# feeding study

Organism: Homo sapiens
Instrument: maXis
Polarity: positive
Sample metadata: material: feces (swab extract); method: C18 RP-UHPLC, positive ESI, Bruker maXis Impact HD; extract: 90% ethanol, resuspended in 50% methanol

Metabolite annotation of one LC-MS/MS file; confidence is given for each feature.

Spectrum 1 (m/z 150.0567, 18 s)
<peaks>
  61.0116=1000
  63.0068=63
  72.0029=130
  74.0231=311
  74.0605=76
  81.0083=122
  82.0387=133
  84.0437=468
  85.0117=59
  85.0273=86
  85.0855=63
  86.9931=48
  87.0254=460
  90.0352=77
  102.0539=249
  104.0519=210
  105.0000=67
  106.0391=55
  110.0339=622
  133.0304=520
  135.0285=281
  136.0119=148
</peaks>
[M+H]+ of C5H11NO2S: Methionine, CSCCC(N)C(=O)O.
Assigned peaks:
61.0116 C2H5S+ (loss of C3H7NO2)
74.0231 C2H4NO2+ (loss of C3H8S)
74.0605 C3H8NO+ (loss of C2H4OS)
84.0437 C4H6NO+ (loss of CH6OS)
85.0117 C4H5S+ (loss of CH7NO2)
85.0273 C4H5O2+ (loss of CH7NS)
87.0254 C4H7S+ (loss of CH5NO2)
102.0539 C4H8NO2+ (loss of CH4S)
104.0519 C4H10NS+ (loss of CH2O2)
105.0000 C3H5O2S+ (loss of C2H7N)
133.0304 C5H9O2S+ (loss of NH3)
Chance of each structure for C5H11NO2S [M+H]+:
Methionine, CSCCC(N)C(=O)O, p=0.94
something else, p=0.06

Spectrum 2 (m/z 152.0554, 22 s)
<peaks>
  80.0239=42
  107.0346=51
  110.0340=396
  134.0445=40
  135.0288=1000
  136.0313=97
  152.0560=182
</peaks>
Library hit: guanine; C5H5N5O; [M+H]+; Nc1nc(=O)c2[nH]cnc2[nH]1. Ambiguous: Isoguanine (Nc1nc(=O)[nH]c2nc[nH]c12) fits too.
Assigned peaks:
110.0340 C4H4N3O+ (loss of CH2N2)
135.0288 C5H3N4O+ (loss of NH3)
152.0560 precursor

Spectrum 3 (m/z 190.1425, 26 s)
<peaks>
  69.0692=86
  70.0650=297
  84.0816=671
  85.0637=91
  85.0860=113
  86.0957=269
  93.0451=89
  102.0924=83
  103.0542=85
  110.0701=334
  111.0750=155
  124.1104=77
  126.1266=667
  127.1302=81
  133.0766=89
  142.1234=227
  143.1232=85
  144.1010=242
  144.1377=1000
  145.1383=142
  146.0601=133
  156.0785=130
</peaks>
Likely formula C9H19NO3 ([M+H]+, ion C9H20NO3+). Class: Carboxylic acids and derivatives.
Assigned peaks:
69.0692 C5H9+
70.0650 C4H8N+
84.0816 C5H10N+
85.0637 C5H9O+
86.0957 C5H12N+
102.0924 C5H12NO+ (loss of C4H8O2)
103.0542 C8H7+ (loss of CH13NO3)
126.1266 C8H16N+ (loss of CH2O2 + H2O)
142.1234 C8H16NO+ (loss of CH4O2)
144.1010 C7H14NO2+ (loss of C2H6O)
144.1377 C8H18NO+ (loss of CH2O2)
Chance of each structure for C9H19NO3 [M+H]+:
CC(C)CC(NC(C)CO)C(=O)O, p=0.19
CCC(C)C(NC(C)CO)C(=O)O, p=0.08
2-(3-hydroxypropylamino)-4-methylpentanoic acid, CC(C)CC(NCCCO)C(=O)O, p=0.03
something else, p=0.70

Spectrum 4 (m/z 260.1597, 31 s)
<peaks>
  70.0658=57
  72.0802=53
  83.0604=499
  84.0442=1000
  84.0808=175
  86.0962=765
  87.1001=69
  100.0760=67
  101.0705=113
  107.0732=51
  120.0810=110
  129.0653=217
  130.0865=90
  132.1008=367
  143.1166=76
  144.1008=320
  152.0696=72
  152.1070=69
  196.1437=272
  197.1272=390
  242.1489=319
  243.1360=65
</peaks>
Likely formula C11H21N3O4 ([M+H]+, ion C11H22N3O4+).
Assigned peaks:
70.0658 C4H8N+
72.0802 C4H10N+
83.0604 C4H7N2+
84.0442 C4H6NO+
84.0808 C5H10N+
86.0962 C5H12N+
100.0760 C5H10NO+
101.0705 C4H9N2O+
120.0810 C8H10N+
129.0653 C5H9N2O2+
130.0865 C6H12NO2+
132.1008 C6H14NO2+
143.1166 C7H15N2O+
144.1008 C7H14NO2+
152.0696 C8H10NO2+
152.1070 C9H14NO+
196.1437 C10H18N3O+ (loss of CH2O2 + H2O)
197.1272 C10H17N2O2+ (loss of CH5NO2)
242.1489 C11H20N3O3+ (loss of H2O)

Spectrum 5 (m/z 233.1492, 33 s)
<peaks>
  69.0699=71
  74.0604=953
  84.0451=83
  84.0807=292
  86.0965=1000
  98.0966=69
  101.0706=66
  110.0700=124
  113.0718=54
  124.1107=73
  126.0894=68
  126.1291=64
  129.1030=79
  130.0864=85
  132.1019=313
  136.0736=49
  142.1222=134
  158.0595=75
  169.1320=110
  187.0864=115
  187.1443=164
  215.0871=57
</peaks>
Likely formula C10H20N2O4 ([M+H]+, ion C10H21N2O4+). Class: Carboxylic acids and derivatives.
Assigned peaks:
69.0699 C5H9+
74.0604 C3H8NO+
84.0451 C4H6NO+
84.0807 C5H10N+
86.0965 C5H12N+
98.0966 C6H12N+
101.0706 C4H9N2O+
113.0718 C5H9N2O+
124.1107 C8H14N+
129.1030 C6H13N2O+
130.0864 C6H12NO2+
132.1019 C6H14NO2+
142.1222 C8H16NO+ (loss of C2H5NO3)
187.1443 C9H19N2O2+ (loss of CH2O2)
Chance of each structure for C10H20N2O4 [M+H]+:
Thr-Ile, CCC(C)C(NC(=O)C(N)C(C)O)C(=O)O, p=0.18
Threonylleucine, CC(C)CC(NC(=O)C(N)C(C)O)C(=O)O, p=0.06
something else, p=0.76
